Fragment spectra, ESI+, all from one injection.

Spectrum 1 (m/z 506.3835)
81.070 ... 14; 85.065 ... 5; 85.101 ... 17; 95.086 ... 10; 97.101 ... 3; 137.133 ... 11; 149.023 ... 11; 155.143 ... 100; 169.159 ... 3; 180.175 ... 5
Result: Composition C30H52NO5+; not identified further. Observed at 5.9 min.
Assigned peaks: 180.175 C12H22N+; 155.143 C10H19O+; 149.023 C8H5O3+; 137.133 C10H17+; 95.086 C7H11+; 85.101 C6H13+; 85.065 C5H9O+; 81.070 C6H9+

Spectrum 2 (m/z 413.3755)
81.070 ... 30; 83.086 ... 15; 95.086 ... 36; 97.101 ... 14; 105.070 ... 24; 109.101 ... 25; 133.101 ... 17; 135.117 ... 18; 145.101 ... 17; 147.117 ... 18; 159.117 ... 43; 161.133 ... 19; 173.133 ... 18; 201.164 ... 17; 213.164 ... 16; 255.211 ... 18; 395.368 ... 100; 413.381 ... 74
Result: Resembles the [M+H-H2O]+ spectrum of 7alpha-Hydroxycholesterol (CC(C)CCCC(C)C1CCC2C3C(O)C=C4CC(O)CCC4(C)C3CCC12C, m/z 385.3465); the precursor differs by +C2H4. That gives C29H49O+. Observed at 5.6 min.
Assigned peaks: 413.381 precursor; 395.368 C29H47+ (loss of H2O); 255.211 C19H27+ (loss of C10H22O); 213.164 C16H21+; 201.164 C15H21+; 173.133 C13H17+; 161.133 C12H17+; 159.117 C12H15+; 147.117 C11H15+; 145.101 C11H13+; 135.117 C10H15+; 133.101 C10H13+; 109.101 C8H13+; 105.070 C8H9+; 97.101 C7H13+; 95.086 C7H11+; 83.086 C6H11+; 81.070 C6H9+

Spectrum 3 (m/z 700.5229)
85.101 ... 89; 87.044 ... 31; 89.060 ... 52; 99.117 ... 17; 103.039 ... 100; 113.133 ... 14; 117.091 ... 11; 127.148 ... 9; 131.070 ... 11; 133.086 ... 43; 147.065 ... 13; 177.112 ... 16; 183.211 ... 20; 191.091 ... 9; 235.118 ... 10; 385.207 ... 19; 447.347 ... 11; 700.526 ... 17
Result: Ion C35H74NO12+, likely [M+NH4]+ of C35H70O12; structure open. Observed at 5.7 min.
Ranked candidates for C35H70O12 [M+NH4]+: CCCCCCCCCCCCCOCC(C)OCC(C)OCCOCCOCCOCCOCCOCCOCCOCC(=O)O (in silico) (0.12); something else (0.88)
Assigned peaks: 700.526 precursor; 385.207 C16H33O10+; 235.118 C10H19O6+; 191.091 C8H15O5+; 183.211 C13H27+; 177.112 C8H17O4+; 147.065 C6H11O4+; 133.086 C6H13O3+; 131.070 C6H11O3+; 127.148 C9H19+; 117.091 C6H13O2+; 113.133 C8H17+; 103.039 C4H7O3+; 99.117 C7H15+; 89.060 C4H9O2+; 87.044 C4H7O2+; 85.101 C6H13+

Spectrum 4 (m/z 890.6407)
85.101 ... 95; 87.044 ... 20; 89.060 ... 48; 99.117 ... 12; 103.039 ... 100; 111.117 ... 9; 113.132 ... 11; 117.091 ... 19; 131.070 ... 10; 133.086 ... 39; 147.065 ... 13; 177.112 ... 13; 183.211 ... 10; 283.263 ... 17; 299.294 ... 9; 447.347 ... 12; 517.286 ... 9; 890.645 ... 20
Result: Ion C44H92NO16+, likely [M+NH4]+ of C44H88O16; structure open. Class: Carboxylic acids and derivatives. Observed at 5.7 min.
Ranked candidates for C44H88O16 [M+NH4]+: CCCCCCCCCCCCCCCCOCCOCCOCCOCCOCCOCCOCCOCCOCCOCCOCCOCCOCCOCC(=O)O (in silico) (0.13); something else (0.87)
Assigned peaks: 890.645 precursor; 517.286 C22H45O13+; 447.347 C28H47O4+; 299.294 C19H39O2+; 283.263 C18H35O2+; 183.211 C13H27+; 177.112 C8H17O4+; 147.065 C6H11O4+; 133.086 C6H13O3+; 131.070 C6H11O3+; 117.091 C6H13O2+; 113.132 C8H17+; 111.117 C8H15+; 103.039 C4H7O3+; 99.117 C7H15+; 89.060 C4H9O2+; 87.044 C4H7O2+; 85.101 C6H13+

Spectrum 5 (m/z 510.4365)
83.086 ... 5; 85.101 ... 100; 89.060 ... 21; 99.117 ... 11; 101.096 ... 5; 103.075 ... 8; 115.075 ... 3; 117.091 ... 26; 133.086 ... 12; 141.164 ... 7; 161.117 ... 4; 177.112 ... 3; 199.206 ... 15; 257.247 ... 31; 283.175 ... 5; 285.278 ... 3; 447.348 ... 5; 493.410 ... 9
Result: Ion C27H60NO7+, likely [M+NH4]+ of C27H56O7; structure open. Class: Organooxygen compounds. Observed at 5.8 min.
Ranked candidates for C27H56O7 [M+NH4]+: CCCCCCCCCCOCC(C)OCC(C)OCC(C)OCC(C)OCC(C)OCCO (in silico) (0.16); CCCCCCCCCCOCC(C)OCC(C)OCC(C)OCC(C)OCCOCCOC (in silico) (0.03); something else (0.81)
Assigned peaks: 493.410 C27H57O7+ (loss of NH3); 283.175 C12H27O7+; 257.247 C16H33O2+; 199.206 C13H27O+; 161.117 C8H17O3+; 141.164 C10H21+; 117.091 C6H13O2+; 103.075 C5H11O2+; 101.096 C6H13O+; 99.117 C7H15+; 85.101 C6H13+; 83.086 C6H11+

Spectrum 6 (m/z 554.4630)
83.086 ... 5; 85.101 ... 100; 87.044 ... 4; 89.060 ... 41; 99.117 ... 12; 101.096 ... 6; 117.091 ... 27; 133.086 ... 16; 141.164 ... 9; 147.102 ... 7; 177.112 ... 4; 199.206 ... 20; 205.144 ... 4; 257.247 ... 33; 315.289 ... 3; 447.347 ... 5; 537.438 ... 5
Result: Ion C29H64NO8+, likely [M+NH4]+ of C29H60O8; structure open. Observed at 5.8 min.
Ranked candidates for C29H60O8 [M+NH4]+: CCCCCCCCCCOCC(C)OCC(C)OCC(C)OCC(C)OCC(C)OCCOCCO (in silico) (0.22); something else (0.78)
Assigned peaks: 537.438 C29H61O8+ (loss of NH3); 257.247 C16H33O2+; 199.206 C13H27O+; 147.102 C7H15O3+; 141.164 C10H21+; 117.091 C6H13O2+; 101.096 C6H13O+; 99.117 C7H15+; 85.101 C6H13+; 83.086 C6H11+

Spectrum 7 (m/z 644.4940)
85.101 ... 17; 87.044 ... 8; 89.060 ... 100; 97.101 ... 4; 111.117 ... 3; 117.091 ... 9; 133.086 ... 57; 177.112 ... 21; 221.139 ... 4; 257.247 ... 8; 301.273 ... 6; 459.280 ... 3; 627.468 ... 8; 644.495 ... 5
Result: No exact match. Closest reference: Polidocanol, CCCCCCCCCCCCOCCOCCOCCOCCOCCOCCOCCOCCOCCO ([M+NH4]+ 600.4681), shifted by +44.0262 (+C2H4O). That gives C32H66O11 ([M+NH4]+). Observed at 5.5 min.
Assigned peaks: 644.495 precursor; 627.468 C32H67O11+ (loss of NH3); 459.280 C20H43O11+ (loss of C12H27N); 301.273 C18H37O3+; 257.247 C16H33O2+; 221.139 C10H21O5+; 177.112 C8H17O4+; 133.086 C6H13O3+; 117.091 C6H13O2+; 111.117 C8H15+; 97.101 C7H13+; 89.060 C4H9O2+; 87.044 C4H7O2+; 85.101 C6H13+

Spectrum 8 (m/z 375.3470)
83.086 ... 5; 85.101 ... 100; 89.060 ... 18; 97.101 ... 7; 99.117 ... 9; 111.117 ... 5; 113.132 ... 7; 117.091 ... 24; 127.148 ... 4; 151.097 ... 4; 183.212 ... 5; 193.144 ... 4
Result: Ion C22H47O4+, likely [M+H]+ of C22H46O4; structure open. Observed at 6.0 min.
Ranked candidates for C22H46O4 [M+H]+: 2-[2-(2-hexadecoxyethoxy)ethoxy]ethanol, CCCCCCCCCCCCCCCCOCCOCCOCCO (0.08); CCCCCCCCCCCCCOCC(C)OCC(C)OCC(C)O (in silico) (0.05); something else (0.87)
Assigned peaks: 193.144 C9H21O4+ (loss of C13H26); 183.212 C13H27+ (loss of C9H20O4); 151.097 C6H15O4+; 117.091 C6H13O2+; 113.132 C8H17+; 111.117 C8H15+; 99.117 C7H15+; 97.101 C7H13+; 85.101 C6H13+; 83.086 C6H11+

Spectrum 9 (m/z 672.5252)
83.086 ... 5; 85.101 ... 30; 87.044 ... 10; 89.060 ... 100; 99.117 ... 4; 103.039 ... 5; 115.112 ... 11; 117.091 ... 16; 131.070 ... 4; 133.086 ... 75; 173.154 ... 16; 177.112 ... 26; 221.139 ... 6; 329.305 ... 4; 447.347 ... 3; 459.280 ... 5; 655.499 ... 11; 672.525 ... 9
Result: Ion C34H74NO11+, likely [M+NH4]+ of C34H70O11; structure open. Class: Organooxygen compounds. Observed at 5.5 min.
Ranked candidates for C34H70O11 [M+NH4]+: CCCCCCCCCCCCCCOCCOCCOCCOCCOCCOCCOCCOCCOCCOCCO (0.50); something else (0.50)
Assigned peaks: 672.525 precursor; 655.499 C34H71O11+ (loss of NH3); 459.280 C20H43O11+; 329.305 C20H41O3+; 221.139 C10H21O5+; 177.112 C8H17O4+; 173.154 C10H21O2+; 133.086 C6H13O3+; 117.091 C6H13O2+; 115.112 C7H15O+; 103.039 C4H7O3+; 99.117 C7H15+; 89.060 C4H9O2+; 87.044 C4H7O2+; 85.101 C6H13+; 83.086 C6H11+

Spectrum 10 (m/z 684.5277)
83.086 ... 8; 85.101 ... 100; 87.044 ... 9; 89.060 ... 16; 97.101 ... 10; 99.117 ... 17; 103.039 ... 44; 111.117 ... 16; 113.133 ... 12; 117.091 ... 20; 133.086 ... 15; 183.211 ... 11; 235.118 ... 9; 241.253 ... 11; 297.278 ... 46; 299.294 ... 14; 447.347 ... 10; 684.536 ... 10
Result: Ion C35H74NO11+, likely [M+NH4]+ of C35H70O11; structure open. Observed at 5.8 min.
Ranked candidates for C35H70O11 [M+NH4]+: CCCCCCCCCCCCCOCC(C)OCC(C)OCC(C)OCC(C)OCCOCCOCCOCCOCC(=O)O (in silico) (0.16); something else (0.84)
Assigned peaks: 299.294 C19H39O2+; 297.278 C19H37O2+; 241.253 C16H33O+; 235.118 C10H19O6+; 183.211 C13H27+; 133.086 C6H13O3+; 117.091 C6H13O2+; 113.133 C8H17+; 111.117 C8H15+; 103.039 C4H7O3+; 99.117 C7H15+; 97.101 C7H13+; 89.060 C4H9O2+; 87.044 C4H7O2+; 85.101 C6H13+; 83.086 C6H11+

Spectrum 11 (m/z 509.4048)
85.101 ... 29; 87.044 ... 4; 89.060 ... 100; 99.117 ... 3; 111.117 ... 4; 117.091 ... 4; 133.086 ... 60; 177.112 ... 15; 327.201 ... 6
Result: Ion C27H57O8+, likely [M+H]+ of C27H56O8; structure open. Observed at 5.5 min.
Ranked candidates for C27H56O8 [M+H]+: CCCCCCCCCCCCCOCCOCCOCCOCCOCCOCCOCCO (0.13); CC(C)CCCCCCCCCCOCCOCCOCCOCCOCCOCCOCCO (0.09); something else (0.78)
Assigned peaks: 327.201 C14H31O8+ (loss of C13H26); 111.117 C8H15+; 85.101 C6H13+

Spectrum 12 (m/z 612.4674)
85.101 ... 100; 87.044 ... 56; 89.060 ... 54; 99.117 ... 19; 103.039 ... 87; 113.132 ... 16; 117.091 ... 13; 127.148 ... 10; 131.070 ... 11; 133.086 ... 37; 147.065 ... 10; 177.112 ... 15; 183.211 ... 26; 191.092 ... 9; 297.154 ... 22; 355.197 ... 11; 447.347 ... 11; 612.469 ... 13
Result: Ion C31H66NO10+, likely [M+NH4]+ of C31H62O10; structure open. Class: Carboxylic acids and derivatives. Observed at 5.7 min.
Assigned peaks: 612.469 precursor; 355.197 C15H31O9+; 297.154 C12H25O8+; 191.092 C8H15O5+; 183.211 C13H27+; 177.112 C8H17O4+; 147.065 C6H11O4+; 133.086 C6H13O3+; 131.070 C6H11O3+; 127.148 C9H19+; 117.091 C6H13O2+; 113.132 C8H17+; 103.039 C4H7O3+; 99.117 C7H15+; 89.060 C4H9O2+; 87.044 C4H7O2+; 85.101 C6H13+

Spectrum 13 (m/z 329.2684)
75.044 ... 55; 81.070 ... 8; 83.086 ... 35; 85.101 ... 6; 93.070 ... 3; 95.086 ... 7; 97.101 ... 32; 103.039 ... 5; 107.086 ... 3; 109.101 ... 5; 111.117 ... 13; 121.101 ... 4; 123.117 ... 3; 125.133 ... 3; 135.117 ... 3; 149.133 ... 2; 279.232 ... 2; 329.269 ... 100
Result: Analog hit: 3-hydroxyhexadecanoyl glycine | CCCCCCCCCCCCCC(O)CC(=O)NCC(=O)O | [M+H]+ | delta -0.9952 | +CH -N. Ion C19H37O4+, neutral C19H36O4. The scaffold is a hypothesis. Observed at 5.4 min.
Assigned peaks: 329.269 precursor; 149.133 C11H17+ (loss of C8H20O4); 135.117 C10H15+ (loss of C9H22O4); 125.133 C9H17+; 123.117 C9H15+; 121.101 C9H13+; 111.117 C8H15+; 109.101 C8H13+; 107.086 C8H11+; 97.101 C7H13+; 95.086 C7H11+; 93.070 C7H9+; 85.101 C6H13+; 83.086 C6H11+; 81.070 C6H9+; 75.044 C3H7O2+

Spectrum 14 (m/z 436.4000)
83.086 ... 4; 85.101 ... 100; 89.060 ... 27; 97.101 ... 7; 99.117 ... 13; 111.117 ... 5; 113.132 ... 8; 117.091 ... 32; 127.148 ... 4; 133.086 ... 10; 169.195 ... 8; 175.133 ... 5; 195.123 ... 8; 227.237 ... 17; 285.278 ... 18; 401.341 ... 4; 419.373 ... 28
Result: Ion C24H54NO5+, likely [M+NH4]+ of C24H50O5; structure open. Class: Organooxygen compounds. Observed at 5.9 min.
Ranked candidates for C24H50O5 [M+NH4]+: 2-[2-[2-(2-hexadecoxyethoxy)ethoxy]ethoxy]ethanol, CCCCCCCCCCCCCCCCOCCOCCOCCOCCO (0.43); CCCCCCCCCCCCOCC(C)OCC(C)OCC(C)OCC(C)O (0.08); CCCCCCCCCCCCCCCOCC(C)OCCOCCOCCO (in silico) (0.03); something else (0.46)
Assigned peaks: 419.373 C24H51O5+ (loss of NH3); 227.237 C15H31O+; 195.123 C8H19O5+; 175.133 C9H19O3+; 169.195 C12H25+; 127.148 C9H19+; 117.091 C6H13O2+; 113.132 C8H17+; 111.117 C8H15+; 99.117 C7H15+; 97.101 C7H13+; 85.101 C6H13+; 83.086 C6H11+

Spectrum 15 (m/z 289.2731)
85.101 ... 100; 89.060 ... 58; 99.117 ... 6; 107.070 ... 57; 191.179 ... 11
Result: Ion C17H37O3+, likely [M+H]+ of C17H36O3; structure open. Observed at 5.5 min.
Ranked candidates for C17H36O3 [M+H]+: 2-(2-tridecoxyethoxy)ethanol, CCCCCCCCCCCCCOCCOCCO (0.10); something else (0.90)
Assigned peaks: 191.179 C14H23+ (loss of C3H14O3); 107.070 C4H11O3+ (loss of C13H26); 99.117 C7H15+ (loss of C10H22O3); 85.101 C6H13+

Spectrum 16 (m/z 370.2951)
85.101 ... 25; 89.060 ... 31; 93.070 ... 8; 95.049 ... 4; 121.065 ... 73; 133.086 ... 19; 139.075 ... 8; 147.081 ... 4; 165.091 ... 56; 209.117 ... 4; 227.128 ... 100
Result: Ion C21H40NO4+, likely [M+NH4]+ of C21H36O4; structure open. Class: Phenol ethers. Observed at 5.4 min.
Ranked candidates for C21H36O4 [M+NH4]+: CCCCCCC(C)(C)c1ccc(OCCOCCOCCO)cc1 (0.29); something else (0.71)
Assigned peaks: 227.128 C12H19O4+ (loss of C9H21N); 165.091 C10H13O2+; 147.081 C10H11O+; 139.075 C8H11O2+; 121.065 C8H9O+; 93.070 C7H9+; 85.101 C6H13+

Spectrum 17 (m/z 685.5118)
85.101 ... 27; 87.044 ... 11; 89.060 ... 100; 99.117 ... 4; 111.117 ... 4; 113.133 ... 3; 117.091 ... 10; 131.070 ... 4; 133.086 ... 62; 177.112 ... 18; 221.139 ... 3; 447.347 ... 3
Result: Ion C35H73O12+, likely [M+H]+ of C35H72O12; structure open. Observed at 5.4 min.
Ranked candidates for C35H72O12 [M+H]+: CCCCCCCCCCCCCOCCOCCOCCOCCOCCOCCOCCOCCOCCOCCOCCO (0.30); CC(C)CCCCCCCCCCOCCOCCOCCOCCOCCOCCOCCOCCOCCOCCOCCO (0.09); CCCCCCC(C)CCCCCOCCOCCOCCOCCOCCOCCOCCOCCOCCOCCOCCO (in silico) (0.03); something else (0.58)
Assigned peaks: 177.112 C8H17O4+; 133.086 C6H13O3+; 117.091 C6H13O2+; 89.060 C4H9O2+; 87.044 C4H7O2+; 85.101 C6H13+

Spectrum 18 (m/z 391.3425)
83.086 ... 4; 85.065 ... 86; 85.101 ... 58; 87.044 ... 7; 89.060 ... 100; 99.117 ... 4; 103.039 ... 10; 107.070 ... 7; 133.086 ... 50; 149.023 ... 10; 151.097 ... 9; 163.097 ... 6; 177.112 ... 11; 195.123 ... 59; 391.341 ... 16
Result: Composition C22H47O5+; not identified further. Class: Organooxygen compounds. Observed at 5.6 min.
Assigned peaks: 391.341 precursor; 195.123 C8H19O5+ (loss of C14H28); 163.097 C7H15O4+; 151.097 C6H15O4+; 107.070 C4H11O3+; 103.039 C4H7O3+; 87.044 C4H7O2+; 85.101 C6H13+; 85.065 C5H9O+; 83.086 C6H11+

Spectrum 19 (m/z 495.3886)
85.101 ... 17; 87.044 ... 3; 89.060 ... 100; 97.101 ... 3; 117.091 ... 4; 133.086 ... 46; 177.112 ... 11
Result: Level 3: related to the [M+H]+ ion of Laureth-5, CCCCCCCCCCCCOCCOCCOCCOCCOCCO, with +C4H8O2 (+88.0524 Da). So [M+H]+ of C26H54O8. Treat the relationship as a lead only. Observed at 5.5 min.
Assigned peaks: 177.112 C8H17O4+; 133.086 C6H13O3+; 117.091 C6H13O2+; 97.101 C7H13+; 89.060 C4H9O2+; 87.044 C4H7O2+; 85.101 C6H13+

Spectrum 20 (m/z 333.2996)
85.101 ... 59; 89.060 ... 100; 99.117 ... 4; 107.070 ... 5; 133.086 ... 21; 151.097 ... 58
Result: Composition C19H41O4+; not identified further. Observed at 5.5 min.
Assigned peaks: 151.097 C6H15O4+ (loss of C13H26); 107.070 C4H11O3+; 85.101 C6H13+

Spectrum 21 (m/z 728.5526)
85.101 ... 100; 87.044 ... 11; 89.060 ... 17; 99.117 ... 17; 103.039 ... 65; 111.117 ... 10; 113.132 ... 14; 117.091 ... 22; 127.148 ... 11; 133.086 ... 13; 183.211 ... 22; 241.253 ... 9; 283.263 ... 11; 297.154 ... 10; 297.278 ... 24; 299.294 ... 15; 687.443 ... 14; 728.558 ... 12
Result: Ion C37H78NO12+, likely [M+NH4]+ of C37H74O12; structure open. Observed at 5.9 min.
Ranked candidates for C37H74O12 [M+NH4]+: CCCCCCCCCCCCCOCC(C)OCC(C)OCC(C)OCC(C)OCCOCCOCCOCCOCCOCC(=O)O (in silico) (0.10); CCCCCCCCCCCCCOCCOCCOCCOCCOCCOCCOCCOCCOCCOCC(=O)OC(C)(C)C (0.04); something else (0.86)
Assigned peaks: 728.558 precursor; 299.294 C19H39O2+; 297.278 C19H37O2+; 297.154 C12H25O8+; 283.263 C18H35O2+; 241.253 C16H33O+; 183.211 C13H27+; 133.086 C6H13O3+; 127.148 C9H19+; 117.091 C6H13O2+; 113.132 C8H17+; 111.117 C8H15+; 103.039 C4H7O3+; 99.117 C7H15+; 89.060 C4H9O2+; 87.044 C4H7O2+; 85.101 C6H13+

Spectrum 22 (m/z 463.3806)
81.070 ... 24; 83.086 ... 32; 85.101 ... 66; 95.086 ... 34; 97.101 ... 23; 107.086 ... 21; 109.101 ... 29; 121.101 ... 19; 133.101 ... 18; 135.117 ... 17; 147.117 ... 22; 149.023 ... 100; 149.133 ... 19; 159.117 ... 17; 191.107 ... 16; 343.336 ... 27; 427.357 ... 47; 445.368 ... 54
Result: Composition C29H51O4+; not identified further. This ion alone may not settle the call. Observed at 5.9 min.
Assigned peaks: 445.368 C29H49O3+ (loss of H2O); 427.357 C29H47O2+ (loss of 2 H2O); 343.336 C25H43+ (loss of C4H8O4); 191.107 C12H15O2+; 159.117 C12H15+; 149.133 C11H17+; 149.023 C8H5O3+; 147.117 C11H15+; 135.117 C10H15+; 133.101 C10H13+; 121.101 C9H13+; 109.101 C8H13+; 107.086 C8H11+; 97.101 C7H13+; 95.086 C7H11+; 85.101 C6H13+; 83.086 C6H11+; 81.070 C6H9+

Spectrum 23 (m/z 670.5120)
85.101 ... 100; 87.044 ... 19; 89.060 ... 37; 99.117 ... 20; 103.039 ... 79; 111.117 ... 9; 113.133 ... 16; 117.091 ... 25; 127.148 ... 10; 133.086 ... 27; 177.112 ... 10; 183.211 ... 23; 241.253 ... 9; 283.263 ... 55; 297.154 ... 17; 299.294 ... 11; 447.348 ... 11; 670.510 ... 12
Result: Ion C34H72NO11+, likely [M+NH4]+ of C34H68O11; structure open. Class: Carboxylic acids and derivatives. Observed at 5.8 min.
Ranked candidates for C34H68O11 [M+NH4]+: CCCCCCCCCCCCCOCC(C)OCC(C)OCC(C)OCCOCCOCCOCCOCCOCC(=O)O (in silico) (0.15); something else (0.85)
Assigned peaks: 670.510 precursor; 299.294 C19H39O2+; 297.154 C12H25O8+; 283.263 C18H35O2+; 241.253 C16H33O+; 183.211 C13H27+; 177.112 C8H17O4+; 133.086 C6H13O3+; 127.148 C9H19+; 117.091 C6H13O2+; 113.133 C8H17+; 111.117 C8H15+; 103.039 C4H7O3+; 99.117 C7H15+; 89.060 C4H9O2+; 87.044 C4H7O2+; 85.101 C6H13+

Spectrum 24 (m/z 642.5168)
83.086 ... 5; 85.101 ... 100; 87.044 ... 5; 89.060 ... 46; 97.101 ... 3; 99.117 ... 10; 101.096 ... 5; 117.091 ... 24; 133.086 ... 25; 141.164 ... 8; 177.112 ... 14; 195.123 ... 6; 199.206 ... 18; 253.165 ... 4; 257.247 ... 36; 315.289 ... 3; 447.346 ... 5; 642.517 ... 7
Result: Ion C33H72NO10+, likely [M+NH4]+ of C33H68O10; structure open. Observed at 5.8 min.
Ranked candidates for C33H68O10 [M+NH4]+: CCCCCCCCCCOCC(C)OCC(C)OCC(C)OCC(C)OCC(C)OCCOCCOCCOCCO (in silico) (0.19); something else (0.81)
Assigned peaks: 642.517 precursor; 257.247 C16H33O2+; 199.206 C13H27O+; 195.123 C8H19O5+; 177.112 C8H17O4+; 141.164 C10H21+; 133.086 C6H13O3+; 117.091 C6H13O2+; 101.096 C6H13O+; 99.117 C7H15+; 89.060 C4H9O2+; 87.044 C4H7O2+; 85.101 C6H13+; 83.086 C6H11+

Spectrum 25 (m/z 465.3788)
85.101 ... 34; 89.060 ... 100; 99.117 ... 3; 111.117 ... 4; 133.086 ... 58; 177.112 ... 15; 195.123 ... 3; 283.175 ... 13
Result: Ion C25H53O7+, likely [M+H]+ of C25H52O7; structure open. Observed at 5.5 min.
Ranked candidates for C25H52O7 [M+H]+: CCCCCCCCCCCCCOCCOCCOCCOCCOCCOCCO (0.30); CC(C)CCCCCCCCCCOCCOCCOCCOCCOCCOCCO (0.05); something else (0.65)
Assigned peaks: 283.175 C12H27O7+ (loss of C13H26); 85.101 C6H13+

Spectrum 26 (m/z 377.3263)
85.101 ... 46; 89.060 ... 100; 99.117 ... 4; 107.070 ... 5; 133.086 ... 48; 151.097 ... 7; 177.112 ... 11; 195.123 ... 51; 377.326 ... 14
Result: Composition C21H45O5+; not identified further. Observed at 5.5 min.
Assigned peaks: 377.326 precursor; 195.123 C8H19O5+ (loss of C13H26); 151.097 C6H15O4+; 107.070 C4H11O3+; 99.117 C7H15+; 85.101 C6H13+

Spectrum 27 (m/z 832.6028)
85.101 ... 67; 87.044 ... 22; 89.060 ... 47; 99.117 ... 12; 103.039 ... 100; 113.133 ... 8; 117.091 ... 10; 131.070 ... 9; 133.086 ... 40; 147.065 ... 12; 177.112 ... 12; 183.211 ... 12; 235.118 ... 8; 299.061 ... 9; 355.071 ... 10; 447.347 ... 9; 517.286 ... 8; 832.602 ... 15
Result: Ion C41H86NO15+, likely [M+NH4]+ of C41H82O15; structure open. Observed at 5.7 min.
Assigned peaks: 832.602 precursor; 517.286 C22H45O13+; 447.347 C28H47O4+; 355.071 C8H19O15+; 299.061 C9H15O11+; 235.118 C10H19O6+; 183.211 C13H27+; 177.112 C8H17O4+; 147.065 C6H11O4+; 133.086 C6H13O3+; 131.070 C6H11O3+; 117.091 C6H13O2+; 113.133 C8H17+; 103.039 C4H7O3+; 99.117 C7H15+; 89.060 C4H9O2+; 87.044 C4H7O2+; 85.101 C6H13+

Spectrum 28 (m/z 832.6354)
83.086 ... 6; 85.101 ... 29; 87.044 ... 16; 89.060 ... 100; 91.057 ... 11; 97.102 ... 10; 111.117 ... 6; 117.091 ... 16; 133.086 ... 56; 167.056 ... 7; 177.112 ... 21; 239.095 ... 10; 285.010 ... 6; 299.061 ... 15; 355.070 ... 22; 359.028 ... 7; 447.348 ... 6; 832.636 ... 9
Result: Ion C42H90NO14+, likely [M+NH4]+ of C42H86O14; structure open. Observed at 5.9 min.
Ranked candidates for C42H86O14 [M+NH4]+: CCCCCCCCCCCCCCCCOCCOCCOCCOCCOCCOCCOCCOCCOCCOCCOCCOCCOCCO (0.30); something else (0.70)
Assigned peaks: 832.636 precursor; 447.348 C28H47O4+; 299.061 C9H15O11+; 239.095 C15H13NO2+•; 177.112 C8H17O4+; 167.056 C5H11O6+; 133.086 C6H13O3+; 117.091 C6H13O2+; 111.117 C8H15+; 97.102 C7H13+; 89.060 C4H9O2+; 87.044 C4H7O2+; 85.101 C6H13+; 83.086 C6H11+

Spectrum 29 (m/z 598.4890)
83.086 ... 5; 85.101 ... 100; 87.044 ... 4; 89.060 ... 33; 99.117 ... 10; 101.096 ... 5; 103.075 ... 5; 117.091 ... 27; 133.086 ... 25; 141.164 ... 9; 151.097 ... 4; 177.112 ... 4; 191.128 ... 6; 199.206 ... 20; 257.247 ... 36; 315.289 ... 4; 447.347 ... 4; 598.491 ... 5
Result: Ion C31H68NO9+, likely [M+NH4]+ of C31H64O9; structure open. Observed at 5.8 min.
Ranked candidates for C31H64O9 [M+NH4]+: CCCCCCCCCCOCC(C)OCC(C)OCC(C)OCC(C)OCC(C)OCCOCCOCCO (in silico) (0.22); something else (0.78)
Assigned peaks: 598.491 precursor; 315.289 C19H39O3+; 257.247 C16H33O2+; 199.206 C13H27O+; 191.128 C9H19O4+; 151.097 C6H15O4+; 141.164 C10H21+; 117.091 C6H13O2+; 103.075 C5H11O2+; 101.096 C6H13O+; 99.117 C7H15+; 85.101 C6H13+; 83.086 C6H11+

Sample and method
Sample origin: Amycolatopsis
MS platform: Q-Exactive
Study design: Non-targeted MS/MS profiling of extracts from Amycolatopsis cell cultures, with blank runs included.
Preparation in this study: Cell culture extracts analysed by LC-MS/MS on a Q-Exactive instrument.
Material: cell culture extract
Method: Q-Exactive LC-MS/MS
Study: Amycolatopsis Extracts
